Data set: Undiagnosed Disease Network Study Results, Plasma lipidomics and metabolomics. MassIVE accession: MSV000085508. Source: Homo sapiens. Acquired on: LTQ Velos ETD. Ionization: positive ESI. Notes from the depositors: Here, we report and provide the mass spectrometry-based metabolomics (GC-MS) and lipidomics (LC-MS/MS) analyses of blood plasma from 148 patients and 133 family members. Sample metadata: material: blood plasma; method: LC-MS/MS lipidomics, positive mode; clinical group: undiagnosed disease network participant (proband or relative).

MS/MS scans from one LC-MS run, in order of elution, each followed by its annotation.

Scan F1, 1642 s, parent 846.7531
strong (>30%): 573.488 [C37H65O4+] 551.504 [C35H67O4+] 549.488 [C35H65O4+]
medium (5-30%): 575.503 [C37H67O4+] 95.085 [C7H11+] 313.274 [C19H37O3+] 109.101 [C8H13+] 547.473 [C35H63O4+] 239.237 [C16H31O+] 121.101 [C9H13+] 261.221 [C18H29O+] 601.519 [C39H69O4+] 135.117 [C10H15+] 123.117 [C9H15+] 163.148 [C12H19+] 97.101 [C7H13+] 93.070 [C7H9+] 137.132 [C10H17+] 243.211 [C18H27+] 107.085 [C8H11+] 149.132 [C11H17+] 577.519 [C37H69O4+] 523.471 [C33H63O4+]
weak (<5%): 237.221 [C16H29O+] 263.237 [C18H31O+] 311.259 133.101 111.117 219.211 161.133 147.117 175.148 145.102 245.226 211.206 159.117
Annotation?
[M+NH4]+ of TG 50:3, C53H96O6 (rule-based lipid annotation).

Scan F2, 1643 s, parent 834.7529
strong (>30%): 535.472 [C34H63O4+] 563.503 [C36H67O4+] 561.487 [C36H65O4+] 575.503 [C37H67O4+] 549.488 [C35H65O4+] 537.488 [C34H65O4+]
medium (5-30%): 95.085 [C7H11+] 589.519 [C38H69O4+] 109.101 [C8H13+] 121.101 [C9H13+] 135.117 [C10H15+] 237.221 [C16H29O+] 123.117 [C9H15+] 265.253 [C18H33O+] 97.101 [C7H13+] 547.473 [C35H63O4+] 251.237 [C17H31O+] 111.117 [C8H15+] 577.520 [C37H69O4+] 149.133 [C11H17+] 137.132 [C10H17+] 239.237 [C16H31O+] 225.221 [C15H29O+] 263.237 [C18H31O+]
weak (<5%): 107.085 [C8H11+] 219.210 [C16H27+] 151.148 [C11H19+] 163.148 [C12H19+] 247.242 125.132 603.536 591.534 313.274 211.206 93.070 299.258
Best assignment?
Level 3: TG 49:2 | C52H96O6 | [M+NH4]+.

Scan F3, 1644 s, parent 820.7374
strong (>30%): 547.472 [C35H63O4+] 523.472 [C33H63O4+] 575.503 [C37H67O4+] 549.488 [C35H65O4+] 521.457 [C33H61O4+]
medium (5-30%): 95.085 [C7H11+] 577.520 [C37H69O4+] 109.101 [C8H13+] 313.274 [C19H37O3+] 551.502 [C35H67O4+] 123.117 [C9H15+] 239.237 [C16H31O+] 121.101 [C9H13+] 211.205 [C14H27O+] 285.242 [C17H33O3+] 135.117 [C10H15+] 263.237 [C18H31O+] 97.101 [C7H13+] 137.132 [C10H17+] 245.226 [C18H29+] 265.252 [C18H33O+]
weak (<5%): 111.117 [C8H15+] 133.101 [C10H13+] 149.132 [C11H17+] 339.287 603.532 311.258 519.435 107.085 219.212 151.148 93.069 237.220 221.226 147.117 247.242
Annotation?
Level 3: TG 48:2 | C51H94O6 | [M+NH4]+. Only the total of carbons and double bonds is known.

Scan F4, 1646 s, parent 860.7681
strong (>30%): 563.503 [C36H67O4+] 561.488 [C36H65O4+] 601.519 [C39H69O4+] 575.503 [C37H67O4+] 587.504 [C38H67O4+]
medium (5-30%): 95.085 [C7H11+] 589.519 [C38H69O4+] 109.101 [C8H13+] 121.101 [C9H13+] 263.237 [C18H31O+] 123.117 [C9H15+] 135.117 [C10H15+] 265.253 [C18H33O+] 573.488 [C37H65O4+] 251.237 [C17H31O+] 97.101 [C7H13+] 149.132 [C11H17+] 137.132 [C10H17+] 225.221 [C15H29O+] 93.070 [C7H9+] 111.117 [C8H15+] 163.148 [C12H19+]
weak (<5%): 245.226 [C18H29+] 151.148 [C11H19+] 107.085 [C8H11+] 239.237 [C16H31O+] 564.508 247.242 237.222 337.274 165.164 161.133 562.497 233.226 175.148 147.117
Annotation?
[M+NH4]+ of TG 51:3, C54H98O6 (rule-based lipid annotation).

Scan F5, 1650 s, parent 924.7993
strong (>30%): 651.536 [C43H71O4+] 575.503 [C37H67O4+] 577.520 [C37H69O4+] 625.520 [C41H69O4+] 95.085 [C7H11+] 627.535 [C41H71O4+] 109.101 [C8H13+] 121.101 [C9H13+] 135.117 [C10H15+] 603.534 [C39H71O4+]
medium (5-30%): 133.101 [C10H13+] 339.289 [C21H39O3+] 131.086 [C10H11+] 119.086 [C9H11+] 123.117 [C9H15+] 91.054 [C7H7+] 203.179 [C15H23+] 601.519 [C39H69O4+] 93.070 [C7H9+] 105.070 [C8H9+] 265.253 [C18H33O+] 145.101 [C11H13+] 107.085 [C8H11+] 315.268 [C22H35O+] 313.252 [C22H33O+] 313.273 [C19H37O3+] 161.133 [C12H17+] 201.164 [C15H21+] 147.117 [C11H15+] 239.237 [C16H31O+] 117.070 [C9H9+] 149.133 [C11H17+] 97.101 [C7H13+] 159.117 [C12H15+] 175.148 [C13H19+] 173.133 [C13H17+]
What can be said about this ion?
Level 3: TG 56:6 | C59H102O6 | [M+NH4]+.

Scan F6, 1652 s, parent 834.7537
strong (>30%): 537.488 [C34H65O4+] 561.488 [C36H65O4+] 575.503 [C37H67O4+]
medium (5-30%): 95.085 [C7H11+] 535.472 [C34H63O4+] 563.503 [C36H67O4+] 109.101 [C8H13+] 549.489 [C35H65O4+] 123.117 [C9H15+] 577.520 [C37H69O4+] 547.473 [C35H63O4+] 589.519 [C38H69O4+] 313.274 [C19H37O3+] 263.237 [C18H31O+] 239.237 [C16H31O+] 121.101 [C9H13+] 225.221 [C15H29O+] 135.117 [C10H15+] 97.101 [C7H13+] 137.132 [C10H17+] 111.117 [C8H15+] 265.252 [C18H33O+] 834.752 [precursor] 339.290 [C21H39O3+]
weak (<5%): 149.133 [C11H17+] 299.259 [C18H35O3+] 93.070 [C7H9+] 245.226 [C18H29+] 151.148 [C11H19+] 237.221 107.086 551.501 591.535 211.206 175.148 163.148
Identity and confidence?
[M+NH4]+ of TG 49:2, C52H96O6 (rule-based lipid annotation). Sum composition; the individual chains are not resolved.

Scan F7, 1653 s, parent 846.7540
strong (>30%): 573.488 [C37H65O4+] 551.504 [C35H67O4+] 313.274 [C19H37O3+] 549.488 [C35H65O4+] 523.473 [C33H63O4+] 95.085 [C7H11+]
medium (5-30%): 109.101 [C8H13+] 577.519 [C37H69O4+] 575.503 [C37H67O4+] 121.101 [C9H13+] 547.472 [C35H63O4+] 239.237 [C16H31O+] 601.521 [C39H69O4+] 123.117 [C9H15+] 135.117 [C10H15+] 243.211 [C18H27+] 261.221 [C18H29O+] 163.148 [C12H19+] 93.070 [C7H9+] 107.085 [C8H11+] 97.101 [C7H13+] 149.133 [C11H17+] 137.132 [C10H17+] 285.242 [C17H33O3+] 133.101 [C10H13+] 339.288 [C21H39O3+] 177.164 [C13H21+] 271.241 [C20H31+] 265.252 [C18H33O+] 91.054 [C7H7+] 159.118 [C12H15+]
weak (<5%): 205.195 [C15H25+] 161.132 [C12H17+] 111.116 [C8H15+] 173.134 131.085 [C10H11+]
What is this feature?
Level 3: TG 50:3 | C53H96O6 | [M+NH4]+.

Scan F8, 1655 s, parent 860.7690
strong (>30%): 563.504 [C36H67O4+] 587.504 [C38H67O4+] 561.488 [C36H65O4+] 601.519 [C39H69O4+] 575.503 [C37H67O4+] 95.085 [C7H11+]
medium (5-30%): 109.101 [C8H13+] 565.519 [C36H69O4+] 573.487 [C37H65O4+] 121.101 [C9H13+] 135.117 [C10H15+] 123.117 [C9H15+] 263.237 [C18H31O+] 589.521 [C38H69O4+] 265.253 [C18H33O+] 149.133 [C11H17+] 339.290 [C21H39O3+] 603.537 [C39H71O4+] 97.101 [C7H13+] 137.132 [C10H17+] 107.085 [C8H11+] 537.488 [C34H65O4+] 313.273 [C19H37O3+] 251.237 [C17H31O+] 111.117 [C8H15+] 239.237 [C16H31O+] 163.148 [C12H19+] 577.521 [C37H69O4+] 225.222 [C15H29O+] 133.101 [C10H13+] 93.070 [C7H9+]
weak (<5%): 151.148 [C11H19+] 233.226 [C17H29+] 147.117 [C11H15+] 245.226 175.148
Which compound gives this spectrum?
triacylglycerol; TG 51:3; C54H98O6; [M+NH4]+.

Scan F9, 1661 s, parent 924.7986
strong (>30%): 603.535 [C39H71O4+] 577.519 [C37H69O4+] 95.085 [C7H11+] 339.289 [C21H39O3+] 203.179 [C15H23+] 625.519 [C41H69O4+]
medium (5-30%): 121.101 [C9H13+] 119.085 [C9H11+] 91.054 [C7H7+] 133.101 [C10H13+] 109.101 [C8H13+] 135.117 [C10H15+] 341.305 [C21H41O3+] 651.535 [C43H71O4+] 131.085 [C10H11+] 265.253 [C18H33O+] 337.274 [C21H37O3+] 105.070 [C8H9+] 269.226 [C20H29+] 627.535 [C41H71O4+] 93.070 [C7H9+] 123.117 [C9H15+] 107.085 [C8H11+] 117.070 [C9H9+] 623.506 [C41H67O4+] 97.101 [C7H13+] 171.117 [C13H15+] 145.101 [C11H13+] 147.117 [C11H15+] 149.132 [C11H17+] 161.133 [C12H17+] 287.237 [C20H31O+] 605.553 159.117 [C12H15+] 175.148 [C13H19+] 157.101 [C12H13+]
Identity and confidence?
Level 3: TG 56:6 | C59H102O6 | [M+NH4]+. Sum composition; the individual chains are not resolved.

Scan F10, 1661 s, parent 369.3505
strong (>30%): 369.351 [precursor]
medium (5-30%): 161.133 [C12H17+] 147.117 [C11H15+] 135.117 [C10H15+] 109.101 [C8H13+] 175.148 [C13H19+] 149.133 [C11H17+] 215.180 [C16H23+] 243.211 [C18H27+] 95.085 [C7H11+] 259.242 [C19H31+] 123.117 [C9H15+] 257.227 [C19H29+] 287.274 [C21H35+ (C6H10 lost)] 203.179 [C15H23+] 189.164 [C14H21+] 233.227 [C17H29+] 163.148 [C12H19+]
weak (<5%): 273.258 [C20H33+ (C7H12 lost)] 121.101 [C9H13+] 133.101 [C10H13+] 229.195 [C17H25+] 247.242 [C18H31+] 201.164 [C15H21+] 217.195 [C16H25+] 219.210 [C16H27+] 111.117 [C8H15+] 177.164 [C13H21+] 97.101 [C7H13+] 107.085 [C8H11+] 245.226 [C18H29+] 205.194 [C15H25+] 151.148 [C11H19+] 193.195 [C14H25+] 137.132 [C10H17+] 105.070 [C8H9+]
What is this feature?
The ion is C27H45+. Confidence 1.00.

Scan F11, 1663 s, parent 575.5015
strong (>30%): 575.503 [precursor] 95.085 [C7H11+] 109.101 [C8H13+] 123.117 [C9H15+]
medium (5-30%): 263.237 [C18H31O+] 121.101 [C9H13+] 97.101 [C7H13+] 135.117 [C10H15+] 137.132 [C10H17+] 239.237 [C16H31O+] 149.132 [C11H17+] 107.085 [C8H11+] 93.070 [C7H9+] 163.148 [C12H19+] 161.133 [C12H17+] 133.101 [C10H13+] 245.226 [C18H29+] 147.117 [C11H15+] 151.148 [C11H19+] 111.117 [C8H15+] 175.148 [C13H19+]
weak (<5%): 119.086 [C9H11+] 237.222 [C16H29O+] 91.054 [C7H7+] 265.253 [C18H33O+] 105.070 [C8H9+] 313.274 [C19H37O3+] 165.164 [C12H21+] 111.080 [C7H11O+] 189.164 177.164 219.210 153.127 247.242 221.227 97.065
Identity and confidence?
C37H67O4+; most likely C37H68O5 as [M+H-H2O]+. No structure assigned. Class: Glycerolipids. Confidence 0.95.

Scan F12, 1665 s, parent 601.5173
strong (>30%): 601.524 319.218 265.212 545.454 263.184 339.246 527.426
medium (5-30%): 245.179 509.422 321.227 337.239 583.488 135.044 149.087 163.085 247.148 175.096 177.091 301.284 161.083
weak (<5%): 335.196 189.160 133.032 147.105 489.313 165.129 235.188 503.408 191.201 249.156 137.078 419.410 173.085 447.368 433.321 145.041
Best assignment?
Unassigned.

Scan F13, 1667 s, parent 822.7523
strong (>30%): 549.488 [C35H65O4+] 523.472 [C33H63O4+] 577.519 [C37H69O4+] 551.503 [C35H67O4+]
medium (5-30%): 95.085 [C7H11+] 239.237 [C16H31O+] 109.101 [C8H13+] 211.206 [C14H27O+] 123.117 [C9H15+] 313.273 [C19H37O3+] 265.252 [C18H33O+] 97.101 [C7H13+] 135.117 [C10H15+]
weak (<5%): 121.101 [C9H13+] 111.117 137.133 237.220 521.454 149.132 247.242 219.210 285.243 151.148 221.225 605.544 153.129 125.133
Best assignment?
[M+NH4]+ of TG 48:1, C51H96O6 (rule-based lipid annotation).

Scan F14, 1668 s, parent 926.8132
strong (>30%): 627.535 [C41H71O4+] 603.536 [C39H71O4+] 629.550 [C41H73O4+]
medium (5-30%): 95.085 [C7H11+] 265.253 [C18H33O+] 601.520 [C39H69O4+] 121.101 [C9H13+] 109.101 [C8H13+] 135.117 [C10H15+] 653.550 [C43H73O4+] 123.117 [C9H15+] 339.290 [C21H39O3+] 289.253 [C20H33O+] 107.086 [C8H11+] 93.070 [C7H9+] 149.133 [C11H17+] 577.521 163.148 [C12H19+] 97.101 [C7H13+] 599.505 [C39H67O4+] 575.504 [C37H67O4+] 578.522 247.242 [C18H31+] 133.101 [C10H13+] 263.238 [C18H31O+] 111.117 [C8H15+] 271.242 [C20H31+] 119.086 [C9H11+] 91.054 [C7H7+] 161.133 [C12H17+] 105.070 [C8H9+] 147.117 [C11H15+] 579.527 131.085 [C10H11+] 175.149 [C13H19+]
weak (<5%): 137.133 [C10H17+]
Annotation?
Lipid: TG 56:5 (C59H104O6, [M+NH4]+). Only the total of carbons and double bonds is known.

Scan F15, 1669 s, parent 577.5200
strong (>30%): 577.519 [precursor] 95.085 [C7H11+] 109.101 [C8H13+]
medium (5-30%): 97.101 [C7H13+] 135.117 [C10H15+] 121.101 [C9H13+] 123.117 [C9H15+] 265.253 [C18H33O+] 239.237 [C16H31O+] 149.133 [C11H17+] 111.117 [C8H15+] 137.132 [C10H17+] 247.242 [C18H31+] 107.085 [C8H11+] 93.070 [C7H9+] 151.148 [C11H19+] 165.164 [C12H21+] 163.148 [C12H19+]
weak (<5%): 110.104 96.089 153.127 [C10H17O+] 125.133 [C9H17+] 263.237 [C18H31O+] 264.240 221.226 [C16H29+] 111.080 [C7H11O+] 139.112 [C9H15O+] 99.080 124.121 125.096 313.273 97.065 161.133 177.164 147.117 179.180
Best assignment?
The ion is C37H69O4+. Confidence 1.00.

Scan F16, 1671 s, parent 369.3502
strong (>30%): 369.351 [precursor]
medium (5-30%): 147.117 [C11H15+] 161.133 [C12H17+] 135.117 [C10H15+] 109.101 [C8H13+] 175.148 [C13H19+] 149.133 [C11H17+] 259.242 [C19H31+] 215.180 [C16H23+] 243.211 [C18H27+] 95.085 [C7H11+] 257.227 [C19H29+] 189.164 [C14H21+] 203.179 [C15H23+] 287.274 [C21H35+ (C6H10 lost)] 123.117 [C9H15+] 233.226 [C17H29+]
weak (<5%): 121.101 [C9H13+] 273.258 [C20H33+ (C7H12 lost)] 229.195 [C17H25+] 163.148 [C12H19+] 133.101 [C10H13+] 247.242 [C18H31+] 201.164 [C15H21+] 217.195 [C16H25+] 219.211 [C16H27+] 111.117 [C8H15+] 205.195 [C15H25+] 177.164 [C13H21+] 97.101 [C7H13+] 107.085 [C8H11+] 137.133 [C10H17+] 193.195 [C14H25+] 179.179 [C13H23+] 245.227 [C18H29+] 187.148 [C14H19+]
Annotation?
The ion is C27H45+. Class: Steroids and steroid derivatives. Confidence 1.00.

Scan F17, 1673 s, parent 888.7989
strong (>30%): 589.504 [C37H67NO4+•] 601.518 [C39H69O4+] 603.523 [C38H69NO4+•] 871.757 591.520 [C37H69NO4+•]
medium (5-30%): 615.521 575.510
weak (<5%): 853.751 617.547 563.481 629.572 577.499
Which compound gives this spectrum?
The ion is C56H106NO6+. Confidence 0.98.

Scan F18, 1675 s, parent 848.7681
strong (>30%): 575.503 [C37H67O4+] 551.504 [C35H67O4+] 549.488 [C35H65O4+]
medium (5-30%): 577.519 [C37H69O4+] 313.274 [C19H37O3+] 95.085 [C7H11+] 109.101 [C8H13+] 239.237 [C16H31O+] 123.117 [C9H15+] 121.101 [C9H13+] 135.117 [C10H15+] 603.535 [C39H71O4+] 263.237 [C18H31O+] 97.101 [C7H13+] 265.253 [C18H33O+]
weak (<5%): 137.133 [C10H17+] 245.226 237.222 547.476 111.117 149.132 151.148 339.291 107.086 219.211 163.149 93.070 247.244 165.163 133.101 111.080 147.117 175.150 161.133 311.259 221.227
Which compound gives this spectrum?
triacylglycerol; TG 50:2; C53H98O6; [M+NH4]+.
